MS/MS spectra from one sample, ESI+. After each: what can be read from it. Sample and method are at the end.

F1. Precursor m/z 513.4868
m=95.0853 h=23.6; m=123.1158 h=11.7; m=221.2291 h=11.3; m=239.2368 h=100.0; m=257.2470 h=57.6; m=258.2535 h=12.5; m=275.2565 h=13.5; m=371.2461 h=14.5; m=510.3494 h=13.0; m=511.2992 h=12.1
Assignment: The ion is C32H65O4+. Confidence 0.96. Elutes at 463 s.
Fragment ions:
m/z 275.2565 C16H35O3+
m/z 257.2470 C16H33O2+
m/z 239.2368 C16H31O+
m/z 123.1158 C9H15+
m/z 95.0853 C7H11+

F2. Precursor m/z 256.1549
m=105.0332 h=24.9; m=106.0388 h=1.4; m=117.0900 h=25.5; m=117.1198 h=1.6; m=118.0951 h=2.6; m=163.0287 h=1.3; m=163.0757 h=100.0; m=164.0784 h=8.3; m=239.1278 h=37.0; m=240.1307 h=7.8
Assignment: Ion C13H22NO4+, likely [M+NH4]+ of C13H18O4; structure open. Class: Benzene and substituted derivatives. Confidence 0.96. Elutes at 251 s.
Fragment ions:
m/z 239.1278 C13H19O4+ loss of NH3
m/z 163.0757 C10H11O2+ loss of C3H11NO2
m/z 105.0332 C7H5O+ loss of C6H17NO3
Candidates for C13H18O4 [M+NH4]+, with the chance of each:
1-(2-hydroxypropoxy)propan-2-yl benzoate, CC(O)COCC(C)OC(=O)c1ccccc1 0.28
1-(1-hydroxypropan-2-yloxy)propan-2-yl benzoate, CC(CO)OCC(C)OC(=O)c1ccccc1 0.09
2-(2-hydroxypropoxy)propyl benzoate, CC(O)COC(C)COC(=O)c1ccccc1 0.07
2-(1-hydroxypropan-2-yloxy)propyl benzoate, CC(CO)OC(C)COC(=O)c1ccccc1 0.03
something else 0.53

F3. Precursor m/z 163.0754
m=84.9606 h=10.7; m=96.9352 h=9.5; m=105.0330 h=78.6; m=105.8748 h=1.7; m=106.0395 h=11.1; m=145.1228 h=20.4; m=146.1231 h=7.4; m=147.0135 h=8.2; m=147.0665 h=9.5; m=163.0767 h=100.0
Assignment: The ion is C10H11O2+. May be an in-source fragment. Confidence 0.95. Elutes at 280 s.
Fragment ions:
m/z 163.0767 precursor
m/z 105.0330 C7H5O+ loss of C3H6O

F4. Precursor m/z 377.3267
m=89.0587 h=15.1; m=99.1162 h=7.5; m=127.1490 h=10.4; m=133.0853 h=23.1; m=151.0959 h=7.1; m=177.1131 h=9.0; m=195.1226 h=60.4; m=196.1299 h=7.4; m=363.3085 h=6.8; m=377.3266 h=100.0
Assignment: Ion C21H45O5+, likely [M+H]+ of C21H44O5; structure open. Confidence 0.93. Elutes at 406 s.
Fragment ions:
m/z 377.3266 precursor
m/z 363.3085 C20H43O5+ loss of CH2
m/z 195.1226 C8H19O5+ loss of C13H26
m/z 151.0959 C6H15O4+
m/z 127.1490 C9H19+
m/z 99.1162 C7H15+
Candidates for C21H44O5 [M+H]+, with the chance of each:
2-[2-[2-(2-tridecoxyethoxy)ethoxy]ethoxy]ethanol, CCCCCCCCCCCCCOCCOCCOCCOCCO 0.43
2-[2-[2-[2-(11-methyldodecoxy)ethoxy]ethoxy]ethoxy]ethanol, CC(C)CCCCCCCCCCOCCOCCOCCOCCO 0.05
something else 0.52

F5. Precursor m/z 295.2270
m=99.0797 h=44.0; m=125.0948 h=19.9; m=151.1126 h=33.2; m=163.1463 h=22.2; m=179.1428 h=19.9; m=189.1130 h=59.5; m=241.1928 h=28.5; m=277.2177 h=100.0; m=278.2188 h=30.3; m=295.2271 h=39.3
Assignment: The ion is C18H31O3+. Confidence 1.00. Elutes at 255 s.
Fragment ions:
m/z 295.2271 precursor
m/z 277.2177 C18H29O2+ loss of H2O
m/z 179.1428 C12H19O+ loss of C6H12O2
m/z 151.1126 C10H15O+ loss of C8H16O2
m/z 99.0797 C6H11O+ loss of C12H20O2

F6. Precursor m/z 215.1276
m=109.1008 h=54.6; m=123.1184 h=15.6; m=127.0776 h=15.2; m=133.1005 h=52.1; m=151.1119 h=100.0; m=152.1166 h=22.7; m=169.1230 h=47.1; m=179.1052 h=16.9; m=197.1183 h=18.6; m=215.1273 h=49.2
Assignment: The ion is C11H19O4+. Confidence 1.00. Elutes at 230 s.
Fragment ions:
m/z 215.1273 precursor
m/z 197.1183 C11H17O3+ loss of H2O
m/z 169.1230 C10H17O2+ loss of CH2O2
m/z 151.1119 C10H15O+ loss of CH2O2 + H2O
m/z 133.1005 C10H13+ loss of CH6O4
m/z 109.1008 C8H13+ loss of C3H6O4

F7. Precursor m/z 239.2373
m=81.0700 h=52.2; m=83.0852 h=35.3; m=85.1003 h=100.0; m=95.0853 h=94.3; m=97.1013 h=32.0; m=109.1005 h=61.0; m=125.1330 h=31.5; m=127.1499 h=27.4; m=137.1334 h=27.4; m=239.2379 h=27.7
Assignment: The ion is C16H31O+. Class: Fatty Acyls. Confidence 1.00. Elutes at 463 s.
Fragment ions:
m/z 239.2379 precursor
m/z 137.1334 C10H17+ loss of C6H14O
m/z 125.1330 C9H17+ loss of C7H14O
m/z 109.1005 C8H13+ loss of C8H18O
m/z 97.1013 C7H13+ loss of C9H18O
m/z 95.0853 C7H11+ loss of C9H20O
m/z 85.1003 C6H13+ loss of C10H18O
m/z 83.0852 C6H11+ loss of C10H20O
m/z 81.0700 C6H9+ loss of C10H22O

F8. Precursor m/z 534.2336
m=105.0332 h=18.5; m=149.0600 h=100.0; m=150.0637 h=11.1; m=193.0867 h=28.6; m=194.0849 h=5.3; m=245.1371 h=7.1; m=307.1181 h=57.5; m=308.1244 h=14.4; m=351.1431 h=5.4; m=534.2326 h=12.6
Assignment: Ion C27H36NO10+, likely [M+NH4]+ of C27H32O10; structure open. Class: Benzene and substituted derivatives. Confidence 0.94. Elutes at 352 s.
Fragment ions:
m/z 534.2326 precursor
m/z 351.1431 C18H23O7+ loss of C9H13NO3
m/z 307.1181 C16H19O6+
m/z 245.1371 C12H21O5+
m/z 193.0867 C11H13O3+
m/z 149.0600 C9H9O2+
m/z 105.0332 C7H5O+
Candidates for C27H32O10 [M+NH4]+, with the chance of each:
O=C(CCCC(=O)OCCOCCOC(=O)c1ccccc1)OCCOCCOC(=O)c1ccccc1 (in silico) 0.20
something else 0.80

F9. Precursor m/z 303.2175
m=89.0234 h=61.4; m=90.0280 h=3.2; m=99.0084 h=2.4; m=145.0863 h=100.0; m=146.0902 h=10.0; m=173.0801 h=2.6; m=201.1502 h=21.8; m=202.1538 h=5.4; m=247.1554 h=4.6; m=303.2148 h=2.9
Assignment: Ion C16H31O5+, likely [M+H]+ of C16H30O5; structure open. Confidence 0.98. Elutes at 405 s.
Fragment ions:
m/z 303.2148 precursor
m/z 247.1554 C12H23O5+ loss of C4H8
m/z 145.0863 C7H13O3+ loss of C9H18O2
m/z 89.0234 C3H5O3+
Candidates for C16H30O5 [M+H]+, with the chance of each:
dibutyl 2-butoxybutanedioate, CCCCOC(=O)CC(OCCCC)C(=O)OCCCC 0.50
bis(2-methylpropyl) 2-(2-methylpropoxy)butanedioate, CC(C)COC(=O)CC(OCC(C)C)C(=O)OCC(C)C 0.15
something else 0.35

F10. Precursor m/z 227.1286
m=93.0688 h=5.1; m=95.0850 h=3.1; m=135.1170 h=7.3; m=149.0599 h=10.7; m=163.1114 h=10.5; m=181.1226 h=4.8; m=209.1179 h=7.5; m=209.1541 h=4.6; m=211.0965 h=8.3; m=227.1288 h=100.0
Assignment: Ion C12H19O4+, likely [M+H]+ of C12H18O4; structure open. Confidence 0.89. Elutes at 224 s.
Fragment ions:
m/z 227.1288 precursor
m/z 211.0965 C11H15O4+ loss of CH4
m/z 209.1179 C12H17O3+ loss of H2O
m/z 181.1226 C11H17O2+ loss of CH2O2
m/z 163.1114 C11H15O+ loss of CH2O2 + H2O
m/z 149.0599 C9H9O2+ loss of C3H10O2
m/z 135.1170 C10H15+ loss of C2H4O4
m/z 95.0850 C7H11+ loss of C5H8O4

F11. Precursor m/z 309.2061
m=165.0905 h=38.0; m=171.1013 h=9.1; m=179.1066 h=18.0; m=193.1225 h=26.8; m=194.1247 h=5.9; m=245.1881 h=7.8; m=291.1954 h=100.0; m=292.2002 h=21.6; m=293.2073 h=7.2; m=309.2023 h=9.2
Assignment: Ion C18H29O4+, likely [M+H]+ of C18H28O4; structure open. Confidence 0.95. Elutes at 353 s.
Fragment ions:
m/z 309.2023 precursor
m/z 291.1954 C18H27O3+ loss of H2O
m/z 193.1225 C12H17O2+ loss of C6H12O2
m/z 179.1066 C11H15O2+ loss of C7H14O2
m/z 171.1013 C9H15O3+ loss of C9H14O
m/z 165.0905 C10H13O2+ loss of C8H16O2
Candidates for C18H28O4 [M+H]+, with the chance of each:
CCCc1oc(C(=O)CCCCCCCC(=O)O)c(C)c1C (in silico) 0.13
something else 0.87

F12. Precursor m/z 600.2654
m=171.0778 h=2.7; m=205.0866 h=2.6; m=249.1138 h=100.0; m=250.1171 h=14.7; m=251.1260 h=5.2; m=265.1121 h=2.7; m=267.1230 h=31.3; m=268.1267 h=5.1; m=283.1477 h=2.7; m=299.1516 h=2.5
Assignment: Tentative: Lyoniresinol 9'-glucoside (C28H38O13, [M+NH4]+), OCC1OC(OCC2C(CO)Cc3cc(OC)c(O)c(OC)c3C2c2cc(OC)c(O)c(OC)c2)C(O)C(O)C1O, or a close isomer. Ambiguous: COc1cc(C2c3cc(OC)c(OC4OC(CO)C(O)C(O)C4O)c(OC)c3CC(CO)C2CO)cc(OC)c1O fits too. Elutes at 164 s.
Fragment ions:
m/z 267.1230 C14H19O5+
m/z 249.1138 C14H17O4+
m/z 205.0866 C12H13O3+

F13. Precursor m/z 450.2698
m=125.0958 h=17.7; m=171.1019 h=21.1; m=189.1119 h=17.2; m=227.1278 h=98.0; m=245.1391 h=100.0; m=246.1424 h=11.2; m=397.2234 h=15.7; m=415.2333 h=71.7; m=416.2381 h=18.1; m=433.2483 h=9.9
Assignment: Best ion formula, uncertain: C21H40NO9+. Elutes at 264 s.
Fragment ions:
m/z 415.2333 C21H35O8+ loss of H2O + NH3
m/z 397.2234 C21H33O7+ loss of 2 H2O + NH3
m/z 245.1391 C12H21O5+
m/z 227.1278 C12H19O4+
m/z 189.1119 C9H17O4+
m/z 171.1019 C9H15O3+
m/z 125.0958 C8H13O+

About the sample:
Organism or sample type: Homo sapiens
Instrument: maXis
Preparation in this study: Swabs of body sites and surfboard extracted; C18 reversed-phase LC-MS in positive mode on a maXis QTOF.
Material: skin swab: Foot
Method: C18 reversed phase, positive mode, maXis
Project: Surferbiome Ireland
Tags: surfer, american gut
